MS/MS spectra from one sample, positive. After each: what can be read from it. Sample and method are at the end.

MsmsSpectrum(spectrumId=1, precursorMz=328.1862, charge="1+", peakList=[(70.066,100,"C4H8N+"),(116.071,100,"C5H10NO2+"),(229.155,39,"C11H21N2O3+ (C4H5NO2 lost)"),(187.108,39,"C8H15N2O3+"),(72.081,23,"C4H10N+"),(171.113,14,"C8H15N2O2+"),(86.097,12,"C5H12N+"),(199.108,11,"C9H15N2O3+"),(74.061,9,"C3H8NO+"),(142.086,7,"C7H12NO2+"),(127.087,7,"C6H11N2O+"),(215.103,4,"C9H15N2O4+"),(84.081,4),(217.118,3),(153.102,3),(155.081,2),(88.040,2),(84.045,2),(110.072,2),(183.149,2),(169.097,2)])
Call: Likely formula C15H25N3O5 ([M+H]+, ion C15H26N3O5+). Retention 448 s.

MsmsSpectrum(spectrumId=2, precursorMz=441.2341, charge="1+", peakList=[(70.066,100,"C4H8N+"),(169.133,31,"C9H17N2O+"),(116.071,24,"C5H10NO2+"),(170.137,20),(327.173,18),(228.105,18),(227.102,18,"C10H15N2O4+"),(72.081,16,"C4H10N+"),(71.069,15),(197.128,14,"C10H17N2O2+"),(86.097,12,"C5H12N+"),(198.132,11),(84.045,9,"C4H6NO+"),(84.081,9,"C5H10N+"),(215.139,8,"C10H19N2O3+"),(110.072,7,"C5H8N3+"),(187.108,6,"C8H15N2O3+"),(326.171,6,"C15H24N3O5+"),(117.074,6),(129.102,5,"C6H13N2O+"),(128.071,4,"C6H10NO2+"),(213.123,4),(126.091,4),(183.113,4),(228.133,3),(214.127,3),(102.055,3),(246.116,3),(245.113,3),(147.091,3),(286.176,2),(181.097,2),(268.202,2),(209.092,2),(155.118,2),(183.149,2)])
Call: Likely formula C20H32N4O7 ([M+H]+, ion C20H33N4O7+). Retention 456 s.
Ranked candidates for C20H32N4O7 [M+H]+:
CC(C)C(NC(=O)C1CCCN1)C(=O)NC(CCC(=O)O)C(=O)N1CCCC1C(=O)O (in silico): 11%
something else: 89%

MsmsSpectrum(spectrumId=3, precursorMz=314.2073, charge="1+", peakList=[(314.207,100,"precursor"),(110.072,76,"C5H8N3+"),(268.202,29,"C14H26N3O2+ (CH2O2 lost)"),(156.077,17,"C6H10N3O2+"),(95.061,13,"C5H7N2+"),(112.087,6,"C5H10N3+"),(83.061,5,"C4H7N2+"),(93.045,3,"C5H5N2+"),(270.218,3,"C14H28N3O2+ (CO2 lost)"),(269.186,2,"C14H25N2O3+ (CH3NO lost)"),(111.056,2,"C5H7N2O+"),(253.191,2,"C14H25N2O2+ (CH3NO2 lost)"),(70.066,2,"C4H8N+"),(71.086,2),(81.070,2,"C6H9+"),(141.127,2,"C9H17O+")])
Call: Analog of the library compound (CCCCCCCCC(=O)NC(Cc1c[nH]cn1)C(=O)O); mass difference +18.0106, +H2O. That gives C15H28N3O4+. Suggests water added: a hydrated form, or a less dehydrated ion of the same compound. Retention 387 s.

MsmsSpectrum(spectrumId=4, precursorMz=300.1919, charge="1+", peakList=[(86.097,100,"C5H12N+"),(72.081,92,"C4H10N+"),(84.081,90,"C5H10N+"),(70.066,85,"C4H8N+"),(129.102,59,"C6H13N2O+"),(84.045,41,"C4H6NO+"),(130.086,39,"C6H12NO2+"),(147.113,35,"C6H15N2O2+"),(136.076,28,"C8H10NO+"),(185.165,26,"C10H21N2O+"),(116.071,24,"C5H10NO2+"),(110.072,19,"C5H8N3+"),(102.055,11,"C4H8NO2+"),(88.040,11,"C3H6NO2+"),(175.119,11),(213.160,9,"C11H21N2O2+ (C3H5NO2 lost)"),(171.113,8,"C8H15N2O2+"),(91.055,8,"C7H7+"),(158.092,7,"C6H12N3O2+"),(215.139,7,"C10H19N2O3+ (C4H7NO lost)"),(157.097,7,"C7H13N2O2+"),(142.087,7,"C7H12NO2+"),(201.124,7,"C9H17N2O3+ (C5H9NO lost)"),(187.108,7,"C8H15N2O3+"),(181.061,6),(71.069,6),(112.087,6,"C5H10N3+"),(260.196,6),(243.175,6),(119.049,5,"C8H7O+"),(201.099,5),(189.124,5,"C8H17N2O3+"),(128.107,5,"C7H14NO+"),(231.160,5,"C12H23O4+ (C2H3N3 lost)"),(74.061,5,"C3H8NO+"),(85.085,5)])
Call: Likely formula C14H25N3O4 ([M+H]+, ion C14H26N3O4+). Retention 435 s.

MsmsSpectrum(spectrumId=5, precursorMz=514.2037, charge="1+", peakList=[(110.072,100,"C5H8N3+"),(156.077,100,"C6H10N3O2+"),(159.092,62,"C10H11N2+"),(514.199,39,"precursor"),(70.066,20,"C4H8N+"),(116.071,16,"C5H10NO2+"),(229.154,10),(84.081,9,"C5H10N+"),(86.097,7,"C5H12N+"),(132.081,7,"C9H10N+"),(170.060,6,"C11H8NO+"),(83.061,5,"C4H7N2+"),(95.061,4,"C5H7N2+"),(129.102,4),(84.045,4),(342.156,4),(112.087,3),(399.177,3),(207.077,3),(115.087,3),(175.119,3),(187.086,3),(151.086,3),(496.189,2),(88.040,2),(160.075,2),(179.081,2),(93.045,2),(85.040,2),(191.082,2),(216.113,2)])
Call: Likely formula C23H27N7O7 ([M+H]+, ion C23H28N7O7+). Class: Polypeptides. Retention 426 s.
Ranked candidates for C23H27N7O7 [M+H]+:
NC(CC(=O)O)C(=O)NCC(=O)NC(Cc1c[nH]c2ccccc12)C(=O)NC(Cc1cnc[nH]1)C(=O)O (in silico): 11%
something else: 89%

MsmsSpectrum(spectrumId=6, precursorMz=447.1707, charge="1+", peakList=[(116.071,100,"C5H10NO2+"),(86.097,87,"C5H12N+"),(231.061,66,"C8H11N2O6+"),(70.066,66,"C4H8N+"),(74.061,61,"C3H8NO+"),(72.081,58,"C4H10N+"),(332.108,51),(84.081,44,"C5H10N+"),(88.040,41,"C3H6NO2+"),(130.050,36,"C5H8NO3+"),(217.118,35,"C9H17N2O4+"),(84.045,33,"C4H6NO+"),(185.056,31,"C7H9N2O4+"),(129.102,31,"C6H13N2O+"),(144.102,29,"C7H14NO2+"),(429.157,26),(158.045,25,"C6H8NO4+"),(276.075,22),(102.055,20,"C4H8NO2+"),(268.129,19,"C12H18N3O4+"),(114.055,18,"C5H8NO2+"),(147.076,16,"C5H11N2O3+"),(231.170,14,"C11H23N2O3+"),(203.067,14,"C7H11N2O5+"),(286.103,11,"C11H16N3O6+"),(70.029,11,"C3H4NO+"),(284.124,10,"C12H18N3O5+"),(314.135,10,"C13H20N3O6+"),(157.061,10,"C6H9N2O3+"),(173.092,10,"C7H13N2O3+"),(217.083,9),(183.077,9,"C8H11N2O3+"),(403.219,9),(155.082,9,"C7H11N2O2+"),(411.149,8),(182.081,8,"C9H12NO3+")])
Call: Likely formula C17H26N4O10 ([M+H]+, ion C17H27N4O10+). Class: Polypeptides. Retention 392 s.
Ranked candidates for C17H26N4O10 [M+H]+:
CC(O)C(NC(=O)C(CC(=O)O)NC(=O)C(N)CC(=O)O)C(=O)N1CCCC1C(=O)O (in silico): 16%
something else: 84%

MsmsSpectrum(spectrumId=7, precursorMz=602.3152, charge="1+", peakList=[(86.097,100,"C5H12N+"),(70.066,44,"C4H8N+"),(213.123,30,"C10H17N2O3+"),(602.316,21,"precursor"),(228.134,19,"C10H18N3O3+"),(84.045,17,"C4H6NO+"),(183.113,17,"C9H15N2O2+"),(244.093,14,"C9H14N3O5+"),(357.177,13),(211.108,11,"C10H15N2O3+"),(116.071,10,"C5H10NO2+"),(72.081,10,"C4H10N+"),(102.055,10,"C4H8NO2+"),(87.056,10,"C3H7N2O+"),(226.082,9,"C9H12N3O4+"),(84.081,9,"C5H10N+"),(294.145,8,"C14H20N3O4+"),(340.152,8,"C15H22N3O6+"),(110.072,8,"C5H8N3+"),(181.061,6,"C8H9N2O3+"),(129.102,6,"C6H13N2O+"),(166.086,6,"C9H12NO2+"),(200.139,6,"C9H18N3O2+"),(229.154,6,"C11H21N2O3+"),(132.102,6,"C6H14NO2+"),(455.177,5,"C19H27N4O9+"),(227.066,5,"C9H11N2O5+"),(88.040,5,"C3H6NO2+"),(229.118,5,"C10H17N2O4+"),(471.219,5),(155.118,5,"C8H15N2O+"),(141.102,5,"C7H13N2O+"),(70.029,5,"C3H4NO+"),(359.119,5,"C13H19N4O8+"),(472.204,4,"C19H30N5O9+"),(212.090,4)])
Call: Likely formula C25H43N7O10 ([M+H]+, ion C25H44N7O10+). Retention 467 s.

MsmsSpectrum(spectrumId=8, precursorMz=333.1651, charge="1+", peakList=[(158.118,100,"C8H16NO2+"),(112.112,35,"C7H14N+"),(261.087,28),(86.097,25,"C5H12N+"),(70.066,18,"C4H8N+"),(84.081,17,"C5H10N+"),(84.045,11,"C4H6NO+"),(102.056,10,"C4H8NO2+"),(72.081,9,"C4H10N+"),(287.160,9),(215.081,8,"C12H11N2O2+"),(202.081,8),(187.087,8,"C11H11N2O+"),(110.072,8),(87.100,7),(158.060,6,"C10H8NO+"),(130.065,6,"C9H8N+"),(90.056,6,"C3H8NO2+"),(105.071,6,"C8H9+"),(197.071,6),(116.071,6,"C5H10NO2+"),(235.119,5),(199.087,5,"C12H11N2O+"),(114.055,4,"C5H8NO2+"),(130.050,4,"C5H8NO3+"),(129.103,4,"C6H13N2O+"),(243.077,4),(88.040,4),(146.060,4),(74.061,4),(130.087,3),(172.076,3),(170.082,3),(259.108,3),(201.088,3),(182.060,3)])
Call: Likely formula C14H24N2O7 ([M+H]+, ion C14H25N2O7+). Class: Carboxylic acids and derivatives. Retention 384 s.

MsmsSpectrum(spectrumId=9, precursorMz=366.1782, charge="1+", peakList=[(110.072,100,"C5H8N3+"),(156.077,46,"C6H10N3O2+"),(366.176,42,"precursor"),(141.102,26,"C7H13N2O+"),(70.066,21,"C4H8N+"),(211.108,13,"C10H15N2O3+"),(84.081,13,"C5H10N+"),(86.097,10,"C5H12N+"),(150.077,7,"C6H8N5+"),(72.081,7,"C4H10N+"),(251.150,7,"C12H19N4O2+"),(113.035,7,"C4H5N2O2+"),(116.071,6,"C5H10NO2+"),(84.045,6,"C4H6NO+"),(348.166,6),(95.061,5,"C5H7N2+"),(85.040,5,"C3H5N2O+"),(113.108,5,"C6H13N2+"),(234.137,4),(223.155,4),(83.061,4,"C4H7N2+"),(169.097,4),(320.171,4),(129.102,4),(140.045,3),(253.093,3),(178.134,3),(195.113,3),(96.081,3),(93.045,3),(251.078,3),(166.061,2),(138.055,2)])
Call: Likely formula C16H23N5O5 ([M+H]+, ion C16H24N5O5+). Class: Carboxylic acids and derivatives. Retention 437 s.

MsmsSpectrum(spectrumId=10, precursorMz=270.1924, charge="1+", peakList=[(270.192,100,"precursor"),(211.144,91,"C11H19N2O2+ (CH5N3 lost)"),(183.149,42,"C10H19N2O+ (C2H5N3O lost)"),(98.060,18,"C5H8NO+"),(253.166,13,"C12H21N4O2+ (NH3 lost)"),(166.123,6,"C10H16NO+"),(86.097,6,"C5H12N+"),(138.128,4,"C9H16N+"),(141.102,4,"C7H13N2O+"),(182.165,3),(210.160,3),(70.066,3),(113.108,2)])
Call: Likely formula C12H23N5O2 ([M+H]+, ion C12H24N5O2+). Class: Carboxylic acids and derivatives. Retention 409 s.
Ranked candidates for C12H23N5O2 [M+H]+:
cyclo(L-Leu-Arg), CC(C)CC1NC(=O)C(CCCNC(=N)N)NC1=O: 44%
CCC(C)C1NC(=O)C(CCCNC(=N)N)NC1=O (in silico): 7%
something else: 49%

MsmsSpectrum(spectrumId=11, precursorMz=141.1021, charge="1+", peakList=[(86.097,100,"C5H12N+ (C2HNO lost)"),(113.108,95,"C6H13N2+ (CO lost)"),(95.050,73,"C6H7O+ (CH6N2 lost)"),(141.102,62,"precursor"),(113.060,44),(71.050,27,"C4H7O+ (C3H6N2 lost)"),(70.066,25,"C4H8N+ (C3H5NO lost)"),(85.040,23,"C3H5N2O+ (C4H8 lost)"),(123.044,20),(81.034,19,"C5H5O+ (C2H8N2 lost)"),(84.081,17,"C5H10N+ (C2H3NO lost)"),(99.092,13,"C5H11N2+ (C2H2O lost)"),(113.071,13,"C5H9N2O+ (C2H4 lost)"),(82.066,11,"C5H8N+ (C2H5NO lost)"),(95.086,11),(99.045,11),(85.029,10),(85.077,9,"C4H9N2+ (C3H4O lost)"),(126.025,8),(96.081,7,"C6H10N+ (CH3NO lost)"),(99.055,7,"C4H7N2O+ (C3H6 lost)"),(96.045,7,"C5H6NO+ (C2H7N lost)"),(116.972,7),(131.034,6),(124.048,6),(123.055,5),(109.029,5),(113.024,4),(123.081,4),(96.052,4),(81.071,4),(72.045,4),(85.065,3),(98.024,3),(72.081,3),(124.076,3)])
Call: The ion is C7H13N2O+. Retention 400 s.

MsmsSpectrum(spectrumId=12, precursorMz=432.2076, charge="1+", peakList=[(86.097,100,"C5H12N+"),(84.045,24,"C4H6NO+"),(101.071,21,"C4H9N2O+"),(70.066,21,"C4H8N+"),(173.056,19,"C6H9N2O4+"),(84.081,18,"C5H10N+"),(201.124,15,"C9H17N2O3+"),(72.081,15,"C4H10N+"),(173.128,13,"C8H17N2O2+"),(258.145,11,"C11H20N3O4+"),(127.050,11,"C5H7N2O2+"),(147.076,9,"C5H11N2O3+"),(186.106,9),(187.071,8,"C7H11N2O4+"),(315.167,8,"C13H23N4O5+"),(186.088,8,"C7H12N3O3+"),(145.061,7,"C5H9N2O3+"),(133.061,7,"C4H9N2O3+"),(127.033,7),(286.139,7),(88.040,7,"C3H6NO2+"),(110.072,6,"C5H8N3+"),(130.050,6,"C5H8NO3+"),(329.182,6,"C14H25N4O5+"),(129.066,6,"C5H9N2O2+"),(129.102,6,"C6H13N2O+"),(243.134,6,"C11H19N2O4+"),(143.118,5,"C7H15N2O+"),(190.083,5,"C6H12N3O4+"),(87.056,5,"C3H7N2O+"),(204.099,5,"C7H14N3O4+"),(132.102,5,"C6H14NO2+"),(197.129,5,"C10H17N2O2+"),(283.103,5,"C11H15N4O5+"),(301.114,5,"C11H17N4O6+"),(240.134,4,"C11H18N3O3+")])
Call: Likely formula C17H29N5O8 ([M+H]+, ion C17H30N5O8+). Retention 401 s.

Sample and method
Species named by the depositors: Streptomyces
Instrument: Q Exactive
Sample: genotype: wild type; extract: methanol; medium: SY
Study: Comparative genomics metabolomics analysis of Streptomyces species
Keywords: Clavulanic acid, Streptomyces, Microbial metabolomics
